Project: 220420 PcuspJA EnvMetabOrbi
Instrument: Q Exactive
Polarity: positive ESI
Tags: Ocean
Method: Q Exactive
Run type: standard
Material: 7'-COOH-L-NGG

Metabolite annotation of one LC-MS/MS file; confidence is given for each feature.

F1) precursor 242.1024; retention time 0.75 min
85.0287;13 [C4H5O2+]  94.0652;6 [C6H8N+]  95.0493;9 [C6H7O+]  96.0445;24 [C5H6NO+]  110.0602;21 [C6H8NO+]
111.0681;19  112.0758;22 [C6H10NO+]  120.9584;8  121.9666;4  131.0341;4 [C5H7O4+]
180.0658;4 [C9H10NO3+]  196.0970;12 [C10H14NO3+]  224.0920;4 [C11H14NO4+]  242.1026;100 [C11H16NO5+ (precursor)]
Ion formula C11H16NO5+; adduct and structure open. Likely class: Carboxylic acids and derivatives. Confidence 1.00.

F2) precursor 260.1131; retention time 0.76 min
84.0444;8 [C4H6NO+]  95.0492;13 [C6H7O+]  114.0547;8 [C5H8NO2+]  142.0503;10 [C6H8NO3+]  160.0610;8 [C6H10NO4+]
172.9434;10  186.0760;9 [C8H12NO4+]  195.9591;9  202.0719;17 [C8H12NO5+]  208.9550;7
214.1077;47 [C10H16NO4+]  236.9495;7  242.1024;20 [C11H16NO5+]  260.1126;100 [C11H18NO6+ (precursor)]
Ion formula C11H18NO6+; adduct and structure open. Likely class: Carboxylic acids and derivatives. Confidence 0.98.

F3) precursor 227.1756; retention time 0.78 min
83.0858;5 [C6H11+]  100.1122;100 [C6H14N+]  209.1652;33 [C12H21N2O+]  227.1756;51 [C12H23N2O2+ (precursor)]
Ion formula C12H23N2O2+; adduct and structure open. Confidence 1.00.

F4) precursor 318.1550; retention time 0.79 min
84.0445;6 [C4H6NO+]  114.0549;6 [C5H8NO2+]  142.0501;7 [C6H8NO3+]  160.0607;31 [C6H10NO4+]  174.0760;10 [C7H12NO4+]
202.0711;76 [C8H12NO5+]  214.1073;10 [C10H16NO4+]  218.1024;6 [C9H16NO5+]  242.1024;26 [C11H16NO5+]  260.1130;100 [C11H18NO6+]
282.1335;3  300.1442;18 [C14H22NO6+]  314.1959;5  318.1544;28 [C14H24NO7+ (precursor)]
C14H24NO7+; most likely C14H23NO7 as [M+H]+. No structure assigned. Confidence 0.94.
Possible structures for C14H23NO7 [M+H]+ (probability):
- CC1(C)OC2OC(C(=O)NCCO)C3OC(C)(C)OC3C2O1 (in silico), p=0.11
- CC1(C)OC2COC3(CNCC(=O)O)OC(C)(C)OC3C2O1, p=0.09
- CC1(C)OC2OC(CNCC(=O)O)C3OC(C)(C)OC3C2O1, p=0.09
- CC1(C)OC2OC(C(N)CC(=O)O)C3OC(C)(C)OC3C2O1, p=0.06
- none of these, p=0.65

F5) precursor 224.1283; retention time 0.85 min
79.0545;9 [C6H7+]  85.0285;9 [C4H5O2+]  91.0542;4 [C7H7+]  93.0700;32 [C7H9+]  94.0653;21 [C6H8N+]
95.0493;2 [C6H7O+]  121.0649;20 [C8H9O+]  137.9643;2  155.9748;5  156.9825;2
165.0548;35 [C9H9O3+]  177.9564;2  200.9724;4  224.1284;100 [C12H18NO3+ (precursor)]
Ion formula C12H18NO3+; adduct and structure open. Confidence 0.99.

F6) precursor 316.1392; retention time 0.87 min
82.0653;2 [C5H8N+]  85.0285;2 [C4H5O2+]  108.0807;5 [C7H10N+]  114.0550;2 [C5H8NO2+]  142.0499;2 [C6H8NO3+]
151.0754;2 [C9H11O2+]  168.1019;1 [C9H14NO2+]  186.1125;2 [C9H16NO3+]  212.0917;2 [C10H14NO4+]  220.0970;7 [C12H14NO3+]
238.1075;28 [C12H16NO4+]  256.1180;18 [C12H18NO5+]  298.1286;7 [C14H20NO6+]  316.1392;100 [C14H22NO7+ (precursor)]
Ion formula C14H22NO7+; adduct and structure open. Confidence 1.00.

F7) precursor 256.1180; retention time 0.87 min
82.0653;6 [C5H8N+]  83.0493;8 [C5H7O+]  85.0285;8 [C4H5O2+]  108.0808;6 [C7H10N+]  109.0648;3 [C7H9O+]
110.0601;7 [C6H8NO+]  124.0758;12 [C7H10NO+]  125.0836;13  126.0914;13 [C7H12NO+]  174.0762;3 [C7H12NO4+]
194.0812;3 [C10H12NO3+]  210.1125;6 [C11H16NO3+]  238.1074;3 [C12H16NO4+]  256.1181;100 [C12H18NO5+ (precursor)]
Ion formula C12H18NO5+; adduct and structure open. Likely class: Carboxylic acids and derivatives. Confidence 1.00. Co-elutes with F6, which gives this ion as a fragment: possibly formed in the source.

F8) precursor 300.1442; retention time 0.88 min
83.0493;8 [C5H7O+]  84.0446;6 [C4H6NO+]  114.0551;11 [C5H8NO2+]  135.0805;10 [C9H11O+]  142.0500;9 [C6H8NO3+]
151.0993;5 [C9H13NO+•]  152.1072;3 [C9H14NO+]  160.0607;26 [C6H10NO4+]  224.0919;4 [C11H14NO4+]  242.1025;22 [C11H16NO5+]
256.1182;9 [C12H18NO5+]  264.1233;3 [C14H18NO4+]  282.1338;26 [C14H20NO5+]  300.1445;100 [C14H22NO6+ (precursor)]
C14H22NO6+; most likely C14H21NO6 as [M+H]+. No structure assigned. Likely class: Carboxylic acids and derivatives. Confidence 0.96.

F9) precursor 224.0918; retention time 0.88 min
85.0286;30 [C4H5O2+]  94.0652;100 [C6H8N+]  131.0340;6 [C5H7O4+]  224.0920;83 [C11H14NO4+ (precursor)]
C11H14NO4+; most likely C11H13NO4 as [M+H]+. No structure assigned. Confidence 0.91.

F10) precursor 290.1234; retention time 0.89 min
83.0494;8 [C5H7O+]  84.0446;38 [C4H6NO+]  102.0551;8 [C4H8NO2+]  114.0551;55 [C5H8NO2+]  125.0598;7 [C7H9O2+]
130.0500;18 [C5H8NO3+]  142.0501;40 [C6H8NO3+]  148.0605;22 [C5H10NO4+]  160.0607;100 [C6H10NO4+]  208.0971;16 [C11H14NO3+]
244.1182;10 [C11H18NO5+]  254.1028;8 [C12H16NO5+]  272.1131;11 [C12H18NO6+]  290.1238;49 [C12H20NO7+ (precursor)]
C12H20NO7+; most likely C12H19NO7 as [M+H]+. No structure assigned. Likely class: Carboxylic acids and derivatives. Confidence 0.85.

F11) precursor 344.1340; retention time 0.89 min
84.0447;47 [C4H6NO+]  114.0551;72 [C5H8NO2+]  130.0500;40 [C5H8NO3+]  133.0650;25 [C9H9O+]  142.0501;100 [C6H8NO3+]
151.0757;17 [C9H11O2+]  160.0606;22 [C6H10NO4+]  161.0599;18 [C10H9O2+]  179.0704;70 [C10H11O3+]  196.0970;37 [C10H14NO3+]
214.1076;21 [C10H16NO4+]  280.1183;18 [C14H18NO5+]  326.1238;21 [C15H20NO7+]  344.1349;55 [C15H22NO8+ (precursor)]
C15H22NO8+; most likely C15H21NO8 as [M+H]+. No structure assigned. Likely class: Carboxylic acids and derivatives. Confidence 0.83.

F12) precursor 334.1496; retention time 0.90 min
84.0446;31 [C4H6NO+]  95.0492;13 [C6H7O+]  114.0551;60 [C5H8NO2+]  130.0501;8 [C5H8NO3+]  142.0501;43 [C6H8NO3+]
148.0605;6 [C5H10NO4+]  151.0756;11 [C9H11O2+]  160.0607;100 [C6H10NO4+]  230.1026;12 [C10H16NO5+]  270.1338;8 [C13H20NO5+]
288.1446;10 [C13H22NO6+]  298.1288;16 [C14H20NO6+]  316.1393;27 [C14H22NO7+]  334.1499;65 [C14H24NO8+ (precursor)]
C14H24NO8+; most likely C14H23NO8 as [M+H]+. No structure assigned. Confidence 0.98.

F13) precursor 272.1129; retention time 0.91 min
85.0286;7 [C4H5O2+]  96.0810;6 [C6H10N+]  141.0786;7  142.0865;10 [C7H12NO2+]  162.0915;9 [C10H12NO+]
180.1020;9 [C10H14NO2+]  190.0864;6 [C11H12NO2+]  208.0969;15 [C11H14NO3+]  212.0920;7 [C10H14NO4+]  226.1078;33 [C11H16NO4+]
236.0917;6 [C12H14NO4+]  254.1023;10 [C12H16NO5+]  254.1391;5  272.1132;100 [C12H18NO6+ (precursor)]
C12H18NO6+; most likely C12H17NO6 as [M+H]+. No structure assigned. Likely class: Carboxylic acids and derivatives. Confidence 0.84.

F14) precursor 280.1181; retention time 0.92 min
85.0286;7 [C4H5O2+]  109.0649;6 [C7H9O+]  131.0340;1 [C5H7O4+]  150.0915;14 [C9H12NO+]  151.0755;1 [C9H11O2+]
188.1072;1 [C12H14NO+]  192.1019;1 [C11H14NO2+]  194.0818;1 [C10H12NO3+]  206.0813;2 [C11H12NO3+]  216.1022;1 [C13H14NO2+]
234.1128;12 [C13H16NO3+]  252.1226;1 [C13H18NO4+]  262.1075;4 [C14H16NO4+]  280.1183;100 [C14H18NO5+ (precursor)]
Ion formula C14H18NO5+; adduct and structure open. Confidence 1.00. Co-elutes with F11, which gives this ion as a fragment: possibly formed in the source.

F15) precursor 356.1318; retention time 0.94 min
226.1058;4  268.0505;4  320.1110;11  338.1216;100 [C14H21NNaO7+]  356.1318;42 [C14H23NNaO8+ (precursor)]
C14H23NNaO8+; most likely C14H23NO8 as [M+Na]+. No structure assigned. This ion alone may not settle the call. Confidence 0.91.

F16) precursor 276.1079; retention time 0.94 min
84.0446;53 [C4H6NO+]  102.0551;100 [C4H8NO2+]  111.0442;5 [C6H7O2+]  114.0551;12 [C5H8NO2+]  130.0500;20 [C5H8NO3+]
142.0500;17 [C6H8NO3+]  157.1225;5 [C9H17O2+]  166.0865;7 [C9H12NO2+]  194.0813;8 [C10H12NO3+]  212.0919;18 [C10H14NO4+]
230.1024;24 [C10H16NO5+]  240.0868;8 [C11H14NO5+]  258.0974;18 [C11H16NO6+]  258.1701;5
Ion formula C11H18NO7+; adduct and structure open. Likely class: Carboxylic acids and derivatives. Confidence 0.99.

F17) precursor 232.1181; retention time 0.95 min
84.0446;67 [C4H6NO+]  102.0551;12 [C4H8NO2+]  114.0551;100 [C5H8NO2+]  122.0965;15 [C8H12N+]  128.0707;17 [C6H10NO2+]
142.0500;72 [C6H8NO3+]  150.0915;54 [C9H12NO+]  160.0606;80 [C6H10NO4+]  168.1021;22 [C9H14NO2+]  174.0762;70 [C7H12NO4+]
178.0864;13 [C10H12NO2+]  196.0970;55 [C10H14NO3+]  214.1075;48 [C10H16NO4+]  232.1180;34 [C10H18NO5+ (precursor)]
C10H18NO5+; most likely C10H17NO5 as [M+H]+. No structure assigned. Likely class: Carboxylic acids and derivatives. Confidence 0.99.

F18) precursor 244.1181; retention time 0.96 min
84.0446;16 [C4H6NO+]  97.0650;100 [C6H9O+]  102.0551;5 [C4H8NO2+]  112.0757;6 [C6H10NO+]  130.0500;19 [C5H8NO3+]
148.0605;8 [C5H10NO4+]  186.0761;9 [C8H12NO4+]  186.1126;6 [C9H16NO3+]  198.1124;10 [C10H16NO3+]  208.0968;6 [C11H14NO3+]
226.1077;18 [C11H16NO4+]  226.1435;7  226.1798;5  244.1179;42 [C11H18NO5+ (precursor)]
Ion formula C11H18NO5+; adduct and structure open. Likely class: Carboxylic acids and derivatives. Confidence 1.00.

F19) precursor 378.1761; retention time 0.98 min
83.0493;13 [C5H7O+]  84.0446;44 [C4H6NO+]  97.0286;31 [C5H5O2+]  102.0550;21 [C4H8NO2+]  107.0860;12 [C8H11+]
127.0391;25 [C6H7O3+]  130.0500;53 [C5H8NO3+]  137.0963;18  148.0606;100 [C5H10NO4+]  153.0913;17 [C9H13O2+]
160.0606;14 [C6H10NO4+]  181.0861;85 [C10H13O3+]  213.1123;76 [C11H17O4+]  360.1669;35 [C16H26NO8+]
Ion formula C16H28NO9+; adduct and structure open. Confidence 0.95.

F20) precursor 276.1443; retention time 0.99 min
84.0446;21 [C4H6NO+]  99.0805;14 [C6H11O+]  102.0551;31 [C4H8NO2+]  114.0551;11 [C5H8NO2+]  127.0993;6
128.1071;7 [C7H14NO+]  130.0500;13 [C5H8NO3+]  142.0500;18 [C6H8NO3+]  166.0864;6 [C9H12NO2+]  212.0919;12 [C10H14NO4+]
244.1186;6 [C11H18NO5+]  258.0982;17  258.1341;100 [C12H20NO5+]  276.1447;21 [C12H22NO6+ (precursor)]
C12H22NO6+; most likely C12H21NO6 as [M+H]+. No structure assigned. Likely class: Carboxylic acids and derivatives. Confidence 0.97.
